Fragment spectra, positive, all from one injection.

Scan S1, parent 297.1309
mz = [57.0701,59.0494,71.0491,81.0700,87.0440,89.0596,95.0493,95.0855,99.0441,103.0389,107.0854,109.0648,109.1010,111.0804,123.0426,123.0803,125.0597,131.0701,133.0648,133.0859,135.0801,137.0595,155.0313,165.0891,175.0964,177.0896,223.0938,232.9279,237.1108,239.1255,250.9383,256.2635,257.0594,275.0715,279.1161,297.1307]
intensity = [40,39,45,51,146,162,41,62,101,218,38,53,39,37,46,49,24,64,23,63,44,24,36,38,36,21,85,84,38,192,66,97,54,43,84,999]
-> Composition C13H22NaO6+; not identified further. This ion alone may not settle the call. Estimated probability 0.97. Elutes at 148 s.
Fragment ions: 57.0701: C4H9+ | 59.0494: C3H7O+ | 71.0491: C4H7O+ | 81.0700: C6H9+ | 87.0440: C4H7O2+ | 89.0596: C4H9O2+ | 95.0493: C6H7O+ | 95.0855: C7H11+ | 99.0441: C5H7O2+ (loss of C8H15NaO4) | 103.0389: C4H7O3+ (loss of C9H15NaO3) | 107.0854: C8H11+ (loss of C5H11NaO6) | 109.0648: C7H9O+ (loss of C6H13NaO5) | 109.1010: C8H13+ (loss of C5H9NaO6) | 111.0804: C7H11O+ (loss of C6H11NaO5) | 123.0803: C8H11O+ (loss of C5H11NaO5) | 125.0597: C7H9O2+ (loss of C6H13NaO4) | 131.0701: C6H11O3+ (loss of C7H11NaO3) | 133.0648: C9H9O+ (loss of C4H13NaO5) | 133.0859: C6H13O3+ (loss of C7H9NaO3) | 135.0801: C9H11O+ (loss of C4H11NaO5) | 137.0595: C8H9O2+ (loss of C5H13NaO4) | 155.0313: C5H8NaO4+ (loss of C8H14O2) | 165.0891: C8H14NaO2+ (loss of C5H8O4) | 175.0964: C8H15O4+ (loss of C5H7NaO2) | 223.0938: C10H16NaO4+ (loss of C3H6O2) | 239.1255: C11H20NaO4+ (loss of C2H2O2) | 297.1307: C13H22NaO6+ (precursor)

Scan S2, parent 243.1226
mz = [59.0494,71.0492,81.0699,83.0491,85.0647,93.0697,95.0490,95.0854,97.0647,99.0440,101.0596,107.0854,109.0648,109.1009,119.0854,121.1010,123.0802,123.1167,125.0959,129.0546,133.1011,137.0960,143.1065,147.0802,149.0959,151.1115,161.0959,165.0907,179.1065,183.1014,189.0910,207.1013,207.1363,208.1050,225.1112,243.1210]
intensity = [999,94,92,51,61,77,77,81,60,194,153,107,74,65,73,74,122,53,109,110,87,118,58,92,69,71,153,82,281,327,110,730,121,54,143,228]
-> Likely formula C12H18O5 ([M+H]+, ion C12H19O5+). Estimated probability 0.84. Elutes at 186 s.
Fragment ions: 59.0494: C3H7O+ (loss of C9H12O4) | 71.0492: C4H7O+ (loss of C8H12O4) | 81.0699: C6H9+ (loss of C6H10O5) | 83.0491: C5H7O+ (loss of C7H12O4) | 85.0647: C5H9O+ (loss of C7H10O4) | 93.0697: C7H9+ (loss of C5H10O5) | 95.0490: C6H7O+ (loss of C6H12O4) | 95.0854: C7H11+ (loss of C5H8O5) | 97.0647: C6H9O+ (loss of C6H10O4) | 99.0440: C5H7O2+ (loss of C7H12O3) | 101.0596: C5H9O2+ (loss of C7H10O3) | 107.0854: C8H11+ (loss of C4H8O5) | 109.0648: C7H9O+ (loss of C5H10O4) | 109.1009: C8H13+ (loss of C4H6O5) | 119.0854: C9H11+ (loss of C3H8O5) | 121.1010: C9H13+ (loss of C3H6O5) | 123.0802: C8H11O+ (loss of C4H8O4) | 123.1167: C9H15+ (loss of C3H4O5) | 125.0959: C8H13O+ (loss of C4H6O4) | 129.0546: C6H9O3+ (loss of C6H10O2) | 133.1011: C10H13+ (loss of C2H6O5) | 137.0960: C9H13O+ (loss of C3H6O4) | 143.1065: C8H15O2+ (loss of C4H4O3) | 147.0802: C10H11O+ (loss of C2H8O4) | 149.0959: C10H13O+ (loss of C2H6O4) | 151.1115: C10H15O+ (loss of C2H4O4) | 161.0959: C11H13O+ (loss of CH6O4) | 165.0907: C10H13O2+ (loss of C2H6O3) | 179.1065: C11H15O2+ (loss of CH2O2 + H2O) | 183.1014: C10H15O3+ (loss of C2H4O2) | 189.0910: C12H13O2+ (loss of 3 H2O) | 207.1013: C12H15O3+ (loss of 2 H2O) | 225.1112: C12H17O4+ (loss of H2O) | 243.1210: C12H19O5+ (precursor)

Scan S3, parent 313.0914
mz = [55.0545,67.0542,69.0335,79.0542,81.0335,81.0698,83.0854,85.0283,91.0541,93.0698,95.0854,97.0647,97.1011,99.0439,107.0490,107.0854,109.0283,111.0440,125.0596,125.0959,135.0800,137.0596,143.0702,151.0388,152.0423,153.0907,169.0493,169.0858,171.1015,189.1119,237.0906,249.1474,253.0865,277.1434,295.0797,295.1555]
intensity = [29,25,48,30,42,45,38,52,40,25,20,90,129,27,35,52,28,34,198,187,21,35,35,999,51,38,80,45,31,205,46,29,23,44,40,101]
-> Composition C14H17O8+; not identified further. Estimated probability 0.98. Elutes at 244 s.
Fragment ions: 69.0335: C4H5O+ | 81.0335: C5H5O+ | 81.0698: C6H9+ | 85.0283: C4H5O2+ | 91.0541: C7H7+ | 97.0647: C6H9O+ | 97.1011: C7H13+ | 107.0854: C8H11+ | 125.0596: C7H9O2+ (loss of C7H8O6) | 125.0959: C8H13O+ (loss of C6H4O7) | 151.0388: C8H7O3+ (loss of C6H10O5) | 169.0493: C8H9O4+ (loss of C6H8O4) | 169.0858: C9H13O3+ (loss of C5H4O5)

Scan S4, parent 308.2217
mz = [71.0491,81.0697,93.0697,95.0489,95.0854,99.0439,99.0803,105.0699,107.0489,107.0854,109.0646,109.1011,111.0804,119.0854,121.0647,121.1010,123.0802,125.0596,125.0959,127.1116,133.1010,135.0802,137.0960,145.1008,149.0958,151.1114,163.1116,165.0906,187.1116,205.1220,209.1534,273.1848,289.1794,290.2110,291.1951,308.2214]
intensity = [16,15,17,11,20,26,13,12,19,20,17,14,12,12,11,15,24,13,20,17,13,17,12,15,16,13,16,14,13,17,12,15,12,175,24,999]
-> Composition C18H30NO3+; not identified further. Estimated probability 1.00. Elutes at 251 s.
Fragment ions: 71.0491: C4H7O+ | 81.0697: C6H9+ | 93.0697: C7H9+ | 95.0489: C6H7O+ | 95.0854: C7H11+ | 99.0439: C5H7O2+ | 99.0803: C6H11O+ | 105.0699: C8H9+ | 107.0489: C7H7O+ | 107.0854: C8H11+ | 109.0646: C7H9O+ (loss of C11H21NO2) | 109.1011: C8H13+ (loss of C10H17NO3) | 111.0804: C7H11O+ (loss of C11H19NO2) | 119.0854: C9H11+ (loss of C9H19NO3) | 121.0647: C8H9O+ (loss of C10H21NO2) | 121.1010: C9H13+ (loss of C9H17NO3) | 123.0802: C8H11O+ (loss of C10H19NO2) | 125.0596: C7H9O2+ (loss of C11H21NO) | 125.0959: C8H13O+ (loss of C10H17NO2) | 127.1116: C8H15O+ (loss of C10H15NO2) | 133.1010: C10H13+ (loss of C8H17NO3) | 135.0802: C9H11O+ (loss of C9H19NO2) | 137.0960: C9H13O+ (loss of C9H17NO2) | 145.1008: C11H13+ (loss of C7H17NO3) | 149.0958: C10H13O+ (loss of C8H17NO2) | 151.1114: C10H15O+ (loss of C8H15NO2) | 163.1116: C11H15O+ (loss of C7H15NO2) | 165.0906: C10H13O2+ (loss of C8H17NO) | 205.1220: C13H17O2+ (loss of C5H13NO) | 209.1534: C13H21O2+ (loss of C5H9NO) | 273.1848: C18H25O2+ (loss of H2O + NH3) | 290.2110: C18H28NO2+ (loss of H2O) | 291.1951: C18H27O3+ (loss of NH3) | 308.2214: C18H30NO3+ (precursor)

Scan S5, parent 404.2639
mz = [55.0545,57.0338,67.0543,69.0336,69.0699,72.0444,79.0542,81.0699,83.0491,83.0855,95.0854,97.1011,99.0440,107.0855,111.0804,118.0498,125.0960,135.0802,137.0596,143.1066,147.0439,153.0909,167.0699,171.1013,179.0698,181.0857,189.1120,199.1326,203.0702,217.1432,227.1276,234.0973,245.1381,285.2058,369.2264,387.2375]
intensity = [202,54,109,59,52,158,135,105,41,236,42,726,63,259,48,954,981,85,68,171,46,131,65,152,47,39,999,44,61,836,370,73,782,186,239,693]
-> Composition C20H38NO7+; not identified further. Estimated probability 0.98. Elutes at 275 s.
Fragment ions: 55.0545: C4H7+ | 57.0338: C3H5O+ | 67.0543: C5H7+ | 69.0336: C4H5O+ | 69.0699: C5H9+ | 79.0542: C6H7+ | 81.0699: C6H9+ | 83.0491: C5H7O+ | 83.0855: C6H11+ | 95.0854: C7H11+ | 97.1011: C7H13+ | 99.0440: C5H7O2+ | 107.0855: C8H11+ | 111.0804: C7H11O+ | 125.0960: C8H13O+ | 135.0802: C9H11O+ | 137.0596: C8H9O2+ | 143.1066: C8H15O2+ | 147.0439: C9H7O2+ | 153.0909: C9H13O2+ | 167.0699: C9H11O3+ | 171.1013: C9H15O3+ | 179.0698: C10H11O3+ | 189.1120: C9H17O4+ | 199.1326: C11H19O3+ | 203.0702: C12H11O3+ | 217.1432: C11H21O4+ (loss of C9H17NO3) | 227.1276: C12H19O4+ (loss of C8H19NO3) | 234.0973: C9H16NO6+ (loss of C11H22O) | 245.1381: C12H21O5+ (loss of C8H17NO2) | 285.2058: C16H29O4+ (loss of C4H9NO3) | 369.2264: C20H33O6+ (loss of H2O + NH3) | 387.2375: C20H35O7+ (loss of NH3)

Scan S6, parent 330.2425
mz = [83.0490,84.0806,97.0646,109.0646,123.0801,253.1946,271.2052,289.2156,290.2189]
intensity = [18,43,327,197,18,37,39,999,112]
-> Composition C21H32NO2+; not identified further. Estimated probability 0.99. Elutes at 305 s.
Fragment ions: 84.0806: C5H10N+ | 97.0646: C6H9O+ | 109.0646: C7H9O+ | 289.2156: C19H29O2+ (loss of C2H3N)

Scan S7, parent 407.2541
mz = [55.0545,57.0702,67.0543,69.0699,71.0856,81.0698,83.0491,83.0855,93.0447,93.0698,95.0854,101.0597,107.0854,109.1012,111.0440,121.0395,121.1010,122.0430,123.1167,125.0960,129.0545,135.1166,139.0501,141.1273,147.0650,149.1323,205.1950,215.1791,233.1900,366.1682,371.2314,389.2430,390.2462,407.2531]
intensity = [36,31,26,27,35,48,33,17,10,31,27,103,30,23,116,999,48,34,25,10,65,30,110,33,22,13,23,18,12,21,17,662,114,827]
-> Likely formula C22H34N2O5 ([M+H]+, ion C22H35N2O5+). Estimated probability 0.83. Elutes at 324 s.
Fragment ions: 81.0698: C6H9+ | 101.0597: C5H9O2+ | 111.0440: C6H7O2+ | 121.0395: C6H5N2O+ | 121.1010: C9H13+ | 129.0545: C6H9O3+ | 139.0501: C6H7N2O2+ | 389.2430: C22H33N2O4+ (loss of H2O) | 407.2531: C22H35N2O5+ (precursor)
Candidates for C22H34N2O5 [M+H]+, with the chance of each: O=C(O)CCCCCCCCCCCCCCC(=O)Nc1ncccc1C(=O)O (in silico) 0.18 | not listed 0.82

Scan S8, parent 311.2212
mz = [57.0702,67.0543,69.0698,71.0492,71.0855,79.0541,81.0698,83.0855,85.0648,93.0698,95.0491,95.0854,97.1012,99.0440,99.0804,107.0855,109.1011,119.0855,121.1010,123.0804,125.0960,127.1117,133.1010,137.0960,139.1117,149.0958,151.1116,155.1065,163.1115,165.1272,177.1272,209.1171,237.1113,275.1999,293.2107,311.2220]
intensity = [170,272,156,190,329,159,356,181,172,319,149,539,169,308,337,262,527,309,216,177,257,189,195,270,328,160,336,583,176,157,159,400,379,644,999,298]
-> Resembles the [M+H]+ spectrum of FA 18:3;O (m/z 295.2268); the precursor differs by +O. Formula C18H30O4, [M+H]+. Treat the relationship as a lead only. Elutes at 326 s.
Fragment ions: 57.0702: C4H9+ | 67.0543: C5H7+ | 69.0698: C5H9+ | 71.0492: C4H7O+ | 71.0855: C5H11+ | 79.0541: C6H7+ | 81.0698: C6H9+ | 83.0855: C6H11+ | 85.0648: C5H9O+ | 93.0698: C7H9+ | 95.0491: C6H7O+ | 95.0854: C7H11+ | 97.1012: C7H13+ | 99.0440: C5H7O2+ | 99.0804: C6H11O+ | 107.0855: C8H11+ | 109.1011: C8H13+ | 119.0855: C9H11+ (loss of C9H20O4) | 121.1010: C9H13+ (loss of C9H18O4) | 123.0804: C8H11O+ (loss of C10H20O3) | 125.0960: C8H13O+ (loss of C10H18O3) | 133.1010: C10H13+ (loss of C8H18O4) | 137.0960: C9H13O+ (loss of C9H18O3) | 139.1117: C9H15O+ (loss of C9H16O3) | 149.0958: C10H13O+ (loss of C8H18O3) | 151.1116: C10H15O+ (loss of C8H16O3) | 163.1115: C11H15O+ (loss of C7H16O3) | 165.1272: C11H17O+ (loss of C7H14O3) | 177.1272: C12H17O+ (loss of C6H14O3) | 293.2107: C18H29O3+ (loss of H2O) | 311.2220: C18H31O4+ (precursor)

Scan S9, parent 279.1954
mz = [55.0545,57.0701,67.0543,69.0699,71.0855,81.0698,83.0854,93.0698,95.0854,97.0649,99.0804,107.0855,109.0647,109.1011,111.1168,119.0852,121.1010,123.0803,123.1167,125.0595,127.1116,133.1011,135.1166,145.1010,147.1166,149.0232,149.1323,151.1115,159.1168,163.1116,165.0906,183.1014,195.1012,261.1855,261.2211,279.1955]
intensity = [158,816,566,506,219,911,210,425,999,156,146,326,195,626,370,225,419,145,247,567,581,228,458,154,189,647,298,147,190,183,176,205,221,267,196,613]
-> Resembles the [M+H]+ spectrum of FA 18:3;O (m/z 295.2268); the precursor differs by -CH4. Ion C17H27O3+, neutral C17H26O3. The scaffold is a hypothesis. Elutes at 326 s.
Fragment ions: 55.0545: C4H7+ | 57.0701: C4H9+ | 67.0543: C5H7+ | 69.0699: C5H9+ | 71.0855: C5H11+ | 81.0698: C6H9+ (loss of C11H18O3) | 83.0854: C6H11+ (loss of C11H16O3) | 93.0698: C7H9+ (loss of C10H18O3) | 95.0854: C7H11+ (loss of C10H16O3) | 97.0649: C6H9O+ (loss of C11H18O2) | 99.0804: C6H11O+ (loss of C11H16O2) | 107.0855: C8H11+ (loss of C9H16O3) | 109.0647: C7H9O+ (loss of C10H18O2) | 109.1011: C8H13+ (loss of C9H14O3) | 119.0852: C9H11+ (loss of C8H16O3) | 121.1010: C9H13+ (loss of C8H14O3) | 123.0803: C8H11O+ (loss of C9H16O2) | 123.1167: C9H15+ (loss of C8H12O3) | 133.1011: C10H13+ (loss of C7H14O3) | 135.1166: C10H15+ (loss of C7H12O3) | 145.1010: C11H13+ (loss of C6H14O3) | 147.1166: C11H15+ (loss of C6H12O3) | 149.1323: C11H17+ (loss of C6H10O3) | 151.1115: C10H15O+ (loss of C7H12O2) | 159.1168: C12H15+ (loss of C5H12O3) | 163.1116: C11H15O+ (loss of C6H12O2) | 261.1855: C17H25O2+ (loss of H2O) | 279.1955: C17H27O3+ (precursor)

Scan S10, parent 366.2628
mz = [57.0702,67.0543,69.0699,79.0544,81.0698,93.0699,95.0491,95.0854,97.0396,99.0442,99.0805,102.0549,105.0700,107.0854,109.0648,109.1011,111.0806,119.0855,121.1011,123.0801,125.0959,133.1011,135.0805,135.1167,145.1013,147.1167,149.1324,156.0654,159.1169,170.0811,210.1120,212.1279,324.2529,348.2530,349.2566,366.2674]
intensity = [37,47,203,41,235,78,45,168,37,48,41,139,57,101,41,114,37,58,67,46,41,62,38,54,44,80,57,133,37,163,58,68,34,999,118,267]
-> Likely formula C21H35NO4 ([M+H]+, ion C21H36NO4+). Estimated probability 0.71. Elutes at 329 s.
Fragment ions: 67.0543: C5H7+ | 69.0699: C5H9+ | 79.0544: C6H7+ | 81.0698: C6H9+ | 93.0699: C7H9+ | 95.0491: C6H7O+ | 95.0854: C7H11+ | 99.0442: C5H7O2+ | 99.0805: C6H11O+ | 102.0549: C4H8NO2+ | 105.0700: C8H9+ | 107.0854: C8H11+ | 109.0648: C7H9O+ | 109.1011: C8H13+ | 119.0855: C9H11+ | 121.1011: C9H13+ | 123.0801: C8H11O+ | 125.0959: C8H13O+ | 133.1011: C10H13+ | 135.1167: C10H15+ | 145.1013: C11H13+ | 147.1167: C11H15+ | 149.1324: C11H17+ | 156.0654: C7H10NO3+ | 170.0811: C8H12NO3+ (loss of C13H24O) | 210.1120: C11H16NO3+ (loss of C10H20O) | 212.1279: C11H18NO3+ (loss of C10H18O) | 348.2530: C21H34NO3+ (loss of H2O) | 366.2674: C21H36NO4+ (precursor)

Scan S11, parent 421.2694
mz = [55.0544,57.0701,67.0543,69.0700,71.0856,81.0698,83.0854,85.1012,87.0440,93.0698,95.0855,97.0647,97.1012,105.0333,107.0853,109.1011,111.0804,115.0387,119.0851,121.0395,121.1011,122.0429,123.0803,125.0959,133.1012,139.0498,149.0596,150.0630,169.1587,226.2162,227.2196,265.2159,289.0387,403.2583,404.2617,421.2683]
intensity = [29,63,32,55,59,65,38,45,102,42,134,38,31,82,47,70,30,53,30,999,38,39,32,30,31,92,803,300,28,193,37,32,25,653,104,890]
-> Formula only (level 4): ion C23H37N2O5+; adduct uncertain. Elutes at 358 s.
Fragment ions: 57.0701: C4H9+ | 69.0700: C5H9+ | 71.0856: C5H11+ | 81.0698: C6H9+ | 85.1012: C6H13+ | 87.0440: C4H7O2+ | 93.0698: C7H9+ | 95.0855: C7H11+ | 105.0333: C7H5O+ | 107.0853: C8H11+ | 109.1011: C8H13+ | 115.0387: C5H7O3+ | 121.0395: C6H5N2O+ | 139.0498: C6H7N2O2+ | 149.0596: C9H9O2+ | 226.2162: C14H28NO+ (loss of C9H9NO4) | 403.2583: C23H35N2O4+ (loss of H2O) | 421.2683: C23H37N2O5+ (precursor)

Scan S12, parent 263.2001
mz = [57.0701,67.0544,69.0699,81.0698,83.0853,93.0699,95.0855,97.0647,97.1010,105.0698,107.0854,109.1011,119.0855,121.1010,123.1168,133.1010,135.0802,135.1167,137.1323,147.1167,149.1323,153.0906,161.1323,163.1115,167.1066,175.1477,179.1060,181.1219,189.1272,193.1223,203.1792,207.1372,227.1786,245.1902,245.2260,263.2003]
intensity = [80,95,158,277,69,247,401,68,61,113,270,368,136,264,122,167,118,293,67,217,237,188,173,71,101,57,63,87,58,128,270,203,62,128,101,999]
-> Composition C17H27O2+; not identified further. Estimated probability 1.00. Elutes at 376 s.
Fragment ions: 57.0701: C4H9+ | 67.0544: C5H7+ (loss of C12H20O2) | 69.0699: C5H9+ (loss of C12H18O2) | 81.0698: C6H9+ (loss of C11H18O2) | 83.0853: C6H11+ (loss of C11H16O2) | 93.0699: C7H9+ (loss of C10H18O2) | 95.0855: C7H11+ (loss of C10H16O2) | 97.0647: C6H9O+ (loss of C11H18O) | 97.1010: C7H13+ (loss of C10H14O2) | 105.0698: C8H9+ (loss of C9H18O2) | 107.0854: C8H11+ (loss of C9H16O2) | 109.1011: C8H13+ (loss of C9H14O2) | 119.0855: C9H11+ (loss of C8H16O2) | 121.1010: C9H13+ (loss of C8H14O2) | 123.1168: C9H15+ (loss of C8H12O2) | 133.1010: C10H13+ (loss of C7H14O2) | 135.0802: C9H11O+ (loss of C8H16O) | 135.1167: C10H15+ (loss of C7H12O2) | 137.1323: C10H17+ (loss of C7H10O2) | 147.1167: C11H15+ (loss of C6H12O2) | 149.1323: C11H17+ (loss of C6H10O2) | 153.0906: C9H13O2+ (loss of C8H14) | 161.1323: C12H17+ (loss of C5H10O2) | 163.1115: C11H15O+ (loss of C6H12O) | 167.1066: C10H15O2+ (loss of C7H12) | 175.1477: C13H19+ (loss of C4H8O2) | 179.1060: C11H15O2+ (loss of C6H12) | 181.1219: C11H17O2+ (loss of C6H10) | 189.1272: C13H17O+ (loss of C4H10O) | 193.1223: C12H17O2+ (loss of C5H10) | 203.1792: C15H23+ (loss of C2H4O2) | 207.1372: C13H19O2+ (loss of C4H8) | 227.1786: C17H23+ (loss of 2 H2O) | 245.1902: C17H25O+ (loss of H2O) | 263.2003: C17H27O2+ (precursor)

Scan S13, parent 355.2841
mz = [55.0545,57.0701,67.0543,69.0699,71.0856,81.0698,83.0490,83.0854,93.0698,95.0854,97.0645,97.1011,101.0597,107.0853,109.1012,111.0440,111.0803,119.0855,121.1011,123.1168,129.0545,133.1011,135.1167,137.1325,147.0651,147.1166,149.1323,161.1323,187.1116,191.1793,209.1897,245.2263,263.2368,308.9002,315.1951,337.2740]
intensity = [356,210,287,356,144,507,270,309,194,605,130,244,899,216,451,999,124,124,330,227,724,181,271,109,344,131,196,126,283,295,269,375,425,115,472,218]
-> Likely formula C21H38O4 ([M+H]+, ion C21H39O4+). Estimated probability 0.82. Elutes at 377 s.
Fragment ions: 55.0545: C4H7+ | 57.0701: C4H9+ | 67.0543: C5H7+ | 69.0699: C5H9+ | 71.0856: C5H11+ | 81.0698: C6H9+ | 83.0490: C5H7O+ | 83.0854: C6H11+ | 93.0698: C7H9+ | 95.0854: C7H11+ | 97.0645: C6H9O+ | 97.1011: C7H13+ | 101.0597: C5H9O2+ | 107.0853: C8H11+ | 109.1012: C8H13+ | 111.0440: C6H7O2+ | 111.0803: C7H11O+ | 119.0855: C9H11+ | 121.1011: C9H13+ | 123.1168: C9H15+ | 129.0545: C6H9O3+ | 133.1011: C10H13+ | 135.1167: C10H15+ | 137.1325: C10H17+ | 147.0651: C6H11O4+ | 147.1166: C11H15+ | 149.1323: C11H17+ | 161.1323: C12H17+ (loss of C9H22O4) | 187.1116: C13H15O+ (loss of C8H24O3) | 191.1793: C14H23+ (loss of C7H16O4) | 209.1897: C14H25O+ (loss of C7H14O3) | 245.2263: C18H29+ (loss of C3H10O4) | 263.2368: C18H31O+ (loss of C3H8O3) | 337.2740: C21H37O3+ (loss of H2O)

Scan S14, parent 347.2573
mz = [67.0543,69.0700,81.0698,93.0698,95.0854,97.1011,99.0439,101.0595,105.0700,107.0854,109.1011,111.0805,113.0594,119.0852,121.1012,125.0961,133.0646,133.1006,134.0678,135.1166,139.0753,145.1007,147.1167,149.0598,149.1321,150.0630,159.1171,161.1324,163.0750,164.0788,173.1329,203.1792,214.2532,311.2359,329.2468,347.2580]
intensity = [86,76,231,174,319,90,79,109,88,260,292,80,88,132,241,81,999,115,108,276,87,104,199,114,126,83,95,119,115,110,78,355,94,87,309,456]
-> Composition C22H35O3+; not identified further. Estimated probability 1.00. Elutes at 381 s.
Fragment ions: 67.0543: C5H7+ | 69.0700: C5H9+ | 81.0698: C6H9+ | 93.0698: C7H9+ | 95.0854: C7H11+ | 97.1011: C7H13+ | 99.0439: C5H7O2+ | 101.0595: C5H9O2+ | 105.0700: C8H9+ | 107.0854: C8H11+ | 109.1011: C8H13+ | 111.0805: C7H11O+ | 113.0594: C6H9O2+ | 119.0852: C9H11+ | 121.1012: C9H13+ | 125.0961: C8H13O+ | 133.0646: C9H9O+ | 133.1006: C10H13+ | 135.1166: C10H15+ | 139.0753: C8H11O2+ | 145.1007: C11H13+ | 147.1167: C11H15+ | 149.0598: C9H9O2+ (loss of C13H26O) | 149.1321: C11H17+ (loss of C11H18O3) | 159.1171: C12H15+ (loss of C10H20O3) | 161.1324: C12H17+ (loss of C10H18O3) | 163.0750: C10H11O2+ (loss of C12H24O) | 173.1329: C13H17+ (loss of C9H18O3) | 203.1792: C15H23+ (loss of C7H12O3) | 311.2359: C22H31O+ (loss of 2 H2O) | 329.2468: C22H33O2+ (loss of H2O) | 347.2580: C22H35O3+ (precursor)

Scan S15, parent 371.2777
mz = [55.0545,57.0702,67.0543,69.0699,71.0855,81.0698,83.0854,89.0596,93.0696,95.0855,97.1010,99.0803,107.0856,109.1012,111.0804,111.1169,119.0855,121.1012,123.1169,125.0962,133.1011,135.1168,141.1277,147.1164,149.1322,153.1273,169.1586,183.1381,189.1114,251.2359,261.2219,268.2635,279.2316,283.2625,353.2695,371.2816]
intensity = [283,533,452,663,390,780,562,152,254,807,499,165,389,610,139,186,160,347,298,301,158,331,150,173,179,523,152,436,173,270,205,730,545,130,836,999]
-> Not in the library, but it fragments like MG 18:1 offset by +13.9793 = +O -H2. Ion C21H39O5+, neutral C21H38O5. The link is tentative. Elutes at 399 s.
Fragment ions: 55.0545: C4H7+ | 57.0702: C4H9+ | 67.0543: C5H7+ | 69.0699: C5H9+ | 71.0855: C5H11+ | 81.0698: C6H9+ | 83.0854: C6H11+ | 93.0696: C7H9+ | 95.0855: C7H11+ | 97.1010: C7H13+ | 99.0803: C6H11O+ | 107.0856: C8H11+ | 109.1012: C8H13+ | 111.0804: C7H11O+ | 111.1169: C8H15+ | 121.1012: C9H13+ | 123.1169: C9H15+ | 125.0962: C8H13O+ | 135.1168: C10H15+ | 149.1322: C11H17+ | 153.1273: C10H17O+ | 261.2219: C18H29O+ (loss of C3H10O4) | 279.2316: C18H31O2+ (loss of C3H8O3) | 353.2695: C21H37O4+ (loss of H2O) | 371.2816: C21H39O5+ (precursor)

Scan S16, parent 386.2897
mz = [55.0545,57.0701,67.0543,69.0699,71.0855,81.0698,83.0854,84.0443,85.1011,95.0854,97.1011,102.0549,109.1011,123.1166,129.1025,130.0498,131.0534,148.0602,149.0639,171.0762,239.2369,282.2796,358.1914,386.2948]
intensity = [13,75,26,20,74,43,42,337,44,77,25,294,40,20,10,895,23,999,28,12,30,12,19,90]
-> [M+H]+ of C21H39NO5; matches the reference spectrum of CCCCCCCCCCCCCCCC(=O)NC(CCC(=O)O)C(=O)O. Branching and double-bond position are not determined by this spectrum. Elutes at 428 s.
Fragment ions: 81.0698: C6H9+ | 83.0854: C6H11+ | 84.0443: C4H6NO+ | 85.1011: C6H13+ | 95.0854: C7H11+ | 97.1011: C7H13+ | 102.0549: C4H8NO2+ | 109.1011: C8H13+ | 123.1166: C9H15+ | 130.0498: C5H8NO3+ | 148.0602: C5H10NO4+ | 239.2369: C16H31O+ (loss of C5H9NO4)

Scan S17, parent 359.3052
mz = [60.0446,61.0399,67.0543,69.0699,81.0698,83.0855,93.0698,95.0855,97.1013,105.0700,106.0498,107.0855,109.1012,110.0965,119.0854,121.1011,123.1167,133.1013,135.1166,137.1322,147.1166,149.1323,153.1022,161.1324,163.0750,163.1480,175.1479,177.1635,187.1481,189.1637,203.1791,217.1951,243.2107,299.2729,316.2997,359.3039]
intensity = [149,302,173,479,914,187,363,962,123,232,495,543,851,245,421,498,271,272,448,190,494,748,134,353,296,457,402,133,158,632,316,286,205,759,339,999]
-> Best formula C23H38N2O as [M+H]+; not identified further. Elutes at 449 s.
Fragment ions: 60.0446: C2H6NO+ | 67.0543: C5H7+ | 69.0699: C5H9+ | 81.0698: C6H9+ | 83.0855: C6H11+ | 93.0698: C7H9+ | 95.0855: C7H11+ | 97.1013: C7H13+ | 105.0700: C8H9+ | 107.0855: C8H11+ | 109.1012: C8H13+ | 110.0965: C7H12N+ | 119.0854: C9H11+ | 121.1011: C9H13+ | 123.1167: C9H15+ | 133.1013: C10H13+ | 135.1166: C10H15+ | 137.1322: C10H17+ | 147.1166: C11H15+ | 149.1323: C11H17+ | 153.1022: C8H13N2O+ | 161.1324: C12H17+ (loss of C11H22N2O) | 163.1480: C12H19+ (loss of C11H20N2O) | 175.1479: C13H19+ (loss of C10H20N2O) | 177.1635: C13H21+ (loss of C10H18N2O) | 187.1481: C14H19+ (loss of C9H20N2O) | 189.1637: C14H21+ (loss of C9H18N2O) | 203.1791: C15H23+ (loss of C8H16N2O) | 217.1951: C16H25+ (loss of C7H14N2O) | 243.2107: C18H27+ (loss of C5H12N2O) | 299.2729: C22H35+ (loss of CH4N2O) | 316.2997: C22H38N+ (loss of HNCO) | 359.3039: C23H39N2O+ (precursor)

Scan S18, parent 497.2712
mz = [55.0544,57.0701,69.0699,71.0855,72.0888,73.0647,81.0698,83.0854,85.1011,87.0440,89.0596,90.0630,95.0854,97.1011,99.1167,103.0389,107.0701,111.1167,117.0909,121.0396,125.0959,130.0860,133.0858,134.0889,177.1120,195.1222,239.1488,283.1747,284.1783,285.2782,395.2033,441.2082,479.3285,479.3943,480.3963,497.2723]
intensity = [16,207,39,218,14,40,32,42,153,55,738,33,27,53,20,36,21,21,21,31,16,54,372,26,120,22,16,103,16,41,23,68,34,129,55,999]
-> Likely formula C24H42O9 ([M+Na]+, ion C24H42NaO9+). Estimated probability 0.91. Elutes at 461 s.
Fragment ions: 57.0701: C4H9+ | 69.0699: C5H9+ | 71.0855: C5H11+ | 73.0647: C4H9O+ | 81.0698: C6H9+ | 83.0854: C6H11+ | 85.1011: C6H13+ | 87.0440: C4H7O2+ | 89.0596: C4H9O2+ | 97.1011: C7H13+ | 103.0389: C4H7O3+ | 133.0858: C6H13O3+ | 177.1120: C8H17O4+ | 283.1747: C12H27O7+ | 285.2782: C18H37O2+ | 441.2082: C20H34NaO9+ (loss of C4H8) | 497.2723: C24H42NaO9+ (precursor)

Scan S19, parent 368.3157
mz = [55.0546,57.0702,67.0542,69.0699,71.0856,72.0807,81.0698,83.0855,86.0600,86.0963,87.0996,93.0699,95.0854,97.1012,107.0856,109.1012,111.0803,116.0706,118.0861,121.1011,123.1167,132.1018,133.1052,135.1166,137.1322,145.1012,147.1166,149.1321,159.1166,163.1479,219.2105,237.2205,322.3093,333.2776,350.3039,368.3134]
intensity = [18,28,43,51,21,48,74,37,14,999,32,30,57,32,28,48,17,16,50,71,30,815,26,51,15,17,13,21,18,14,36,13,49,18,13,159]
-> [M+H]+ of FA 16:1 amide of leucine, C22H41NO3. Estimated probability 0.91. Elutes at 476 s.
Fragment ions: 67.0542: C5H7+ | 69.0699: C5H9+ | 72.0807: C4H10N+ | 81.0698: C6H9+ | 86.0963: C5H12N+ | 95.0854: C7H11+ | 109.1012: C8H13+ | 118.0861: C5H12NO2+ | 121.1011: C9H13+ | 132.1018: C6H14NO2+ | 135.1166: C10H15+ | 322.3093: C21H40NO+ (loss of CH2O2) | 368.3134: C22H42NO3+ (precursor)

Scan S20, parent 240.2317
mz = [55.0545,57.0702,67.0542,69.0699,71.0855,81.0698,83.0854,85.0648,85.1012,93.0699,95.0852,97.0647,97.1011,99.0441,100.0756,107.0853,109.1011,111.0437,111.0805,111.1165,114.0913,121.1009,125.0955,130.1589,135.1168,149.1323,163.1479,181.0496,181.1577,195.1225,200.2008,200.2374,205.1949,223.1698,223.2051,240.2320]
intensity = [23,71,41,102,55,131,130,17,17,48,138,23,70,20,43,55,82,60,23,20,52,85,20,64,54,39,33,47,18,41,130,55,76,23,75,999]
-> Ion formula probably C15H30NO+. Estimated probability 0.81. Elutes at 552 s.
Fragment ions: 55.0545: C4H7+ (loss of C11H23NO) | 57.0702: C4H9+ (loss of C11H21NO) | 67.0542: C5H7+ (loss of C10H23NO) | 69.0699: C5H9+ (loss of C10H21NO) | 71.0855: C5H11+ (loss of C10H19NO) | 81.0698: C6H9+ (loss of C9H21NO) | 83.0854: C6H11+ (loss of C9H19NO) | 85.0648: C5H9O+ (loss of C10H21N) | 85.1012: C6H13+ (loss of C9H17NO) | 93.0699: C7H9+ (loss of C8H21NO) | 95.0852: C7H11+ (loss of C8H19NO) | 97.0647: C6H9O+ (loss of C9H21N) | 97.1011: C7H13+ (loss of C8H17NO) | 100.0756: C5H10NO+ (loss of C10H20) | 107.0853: C8H11+ (loss of C7H19NO) | 109.1011: C8H13+ (loss of C7H17NO) | 111.0805: C7H11O+ (loss of C8H19N) | 111.1165: C8H15+ (loss of C7H15NO) | 114.0913: C6H12NO+ (loss of C9H18) | 121.1009: C9H13+ (loss of C6H17NO) | 125.0955: C8H13O+ (loss of C7H17N) | 130.1589: C8H20N+ (loss of C7H10O) | 163.1479: C12H19+ (loss of C3H11NO) | 181.1577: C12H21O+ (loss of C3H9N) | 200.2008: C12H26NO+ (loss of C3H4) | 205.1949: C15H25+ (loss of H2O + NH3) | 223.2051: C15H27O+ (loss of NH3) | 240.2320: C15H30NO+ (precursor)

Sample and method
Source given for the study: built environment
Mass spectrometer: Q Exactive
Study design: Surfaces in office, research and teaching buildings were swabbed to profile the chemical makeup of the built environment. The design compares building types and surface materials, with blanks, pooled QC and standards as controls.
Method: C18 positive ESI Q Exactive Plus
Material: metal surface swab
Surface location: stair_handrail
Extract: 50% ethanol
Setting: office building
Data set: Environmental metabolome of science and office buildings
